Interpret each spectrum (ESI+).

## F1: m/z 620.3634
308.1446 100 <C23H18N+>; 227.1279 98 <C12H19O4+>; 125.0962 41 <C8H13O+>; 189.1125 38 <C9H17O4+>; 97.1013 35 <C7H13+>; 438.2063 33; 397.2207 32; 415.2327 30 <C21H35O8+>; 109.0450 23; 294.1292 23 <C22H16N+>; 171.1016 23 <C9H15O3+>; 309.1480 15; 91.8913 15; 228.1322 14; 436.1916 12; 55.0548 11 <C4H7+>; 83.0857 11 <C6H11+>; 81.0700 11 <C6H9+>; 213.1124 10 <C11H17O4+>; 161.0599 10 <C10H9O2+>; 91.0543 10 <C7H7+>; 292.0764 9; 67.0546 9 <C5H7+>; 432.0537 9; 153.0915 8 <C9H13O2+>; 365.3787 8 <C25H49O+>; 365.3558 8; 354.3457 8
ID: The ion is C30H54NO12+. Elutes at 288 s.

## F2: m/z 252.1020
119.0494 100 <C8H7O+>; 252.1021 28 <C16H14NO2+ (precursor)>; 135.0443 16 <C8H7O2+>; 120.0527 9; 91.0543 3
ID: The ion is C16H14NO2+. Elutes at 299 s.

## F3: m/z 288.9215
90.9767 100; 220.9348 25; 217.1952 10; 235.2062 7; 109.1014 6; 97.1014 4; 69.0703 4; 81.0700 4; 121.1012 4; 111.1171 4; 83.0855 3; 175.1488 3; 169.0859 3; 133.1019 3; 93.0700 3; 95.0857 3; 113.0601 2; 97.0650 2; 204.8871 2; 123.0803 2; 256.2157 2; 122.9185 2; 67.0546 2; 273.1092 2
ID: Not annotated. Elutes at 306 s.

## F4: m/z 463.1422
252.1021 100 <C16H14NO2+>; 119.0494 68 <C8H7O+>; 135.0444 16 <C8H7O2+>; 253.1055 14; 226.1229 5 <C15H16NO+>; 463.1424 5 <C26H24ClN2O4+ (precursor)>; 120.0527 5; 192.0213 3; 417.1371 2; 283.1686 2
ID: The ion is C26H24ClN2O4+. Elutes at 282 s.

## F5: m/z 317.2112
221.1174 100 <C13H17O3+ (loss of C7H12)>; 235.1329 84 <C14H19O3+ (loss of C6H10)>; 247.1331 28 <C15H19O3+ (loss of C5H10)>; 203.1072 26 <C13H15O2+>; 317.2111 24 <C20H29O3+ (precursor)>; 217.1225 22 <C14H17O2+>; 299.2005 21 <C20H27O2+ (loss of H2O)>; 229.1223 18 <C15H17O2+ (loss of C5H12O)>; 222.1208 13; 236.1370 11; 195.1019 10 <C11H15O3+>; 83.0858 9 <C6H11+>; 95.0857 8 <C7H11+>; 189.0912 7 <C12H13O2+>; 261.1486 7 <C16H21O3+ (loss of C4H8)>; 215.1069 6 <C14H15O2+>; 69.0703 6 <C5H9+>; 204.1100 6; 91.8911 5; 171.0804 5 <C12H11O+>; 248.1363 4; 300.2031 4; 257.1538 4; 97.1011 4; 187.1125 4; 191.1073 3; 97.0651 3; 81.0701 3
ID: The ion is C20H29O3+. Likely class: Prenol lipids. Elutes at 289 s.

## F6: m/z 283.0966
283.0966 100 <C17H15O4+ (precursor)>; 265.0860 65 <C17H13O3+ (loss of H2O)>; 266.0895 13; 69.0702 4 <C5H9+>; 250.0624 3; 83.0857 3; 97.1014 2; 89.0598 2; 57.0704 2; 95.0856 2; 60.0448 2; 109.1014 1; 73.0287 1; 71.0858 1; 111.1171 1; 81.0702 1
ID: The ion is C17H15O4+. Elutes at 296 s.

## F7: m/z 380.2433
317.2113 100 <C20H29O3+ (loss of CH5NO2)>; 221.1174 41 <C13H17O3+>; 235.1330 37 <C14H19O3+>; 318.2146 23; 299.2006 11 <C20H27O2+ (loss of CH7NO3)>; 247.1329 9 <C15H19O3+>; 217.1224 8 <C14H17O2+>; 236.1363 6; 203.1071 6 <C13H15O2+>; 222.1207 5; 229.1223 3; 195.1020 2; 300.2040 2
ID: C21H34NO5+; most likely C21H30O5 as [M+NH4]+. No structure assigned. Likely class: Prenol lipids. Elutes at 289 s.

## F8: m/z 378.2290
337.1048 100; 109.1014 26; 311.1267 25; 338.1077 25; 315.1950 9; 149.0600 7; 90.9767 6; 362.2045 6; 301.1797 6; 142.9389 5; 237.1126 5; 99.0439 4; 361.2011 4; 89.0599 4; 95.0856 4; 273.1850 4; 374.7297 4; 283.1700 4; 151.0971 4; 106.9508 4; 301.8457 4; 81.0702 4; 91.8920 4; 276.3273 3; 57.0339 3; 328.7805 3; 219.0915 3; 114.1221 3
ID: No annotation. Elutes at 306 s.

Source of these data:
Sample origin: Homo sapiens
Mass spectrometer: Q Exactive
Study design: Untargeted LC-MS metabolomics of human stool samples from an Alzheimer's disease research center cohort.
Material: stool
Dataset: U19 Stanford ADRC Samples
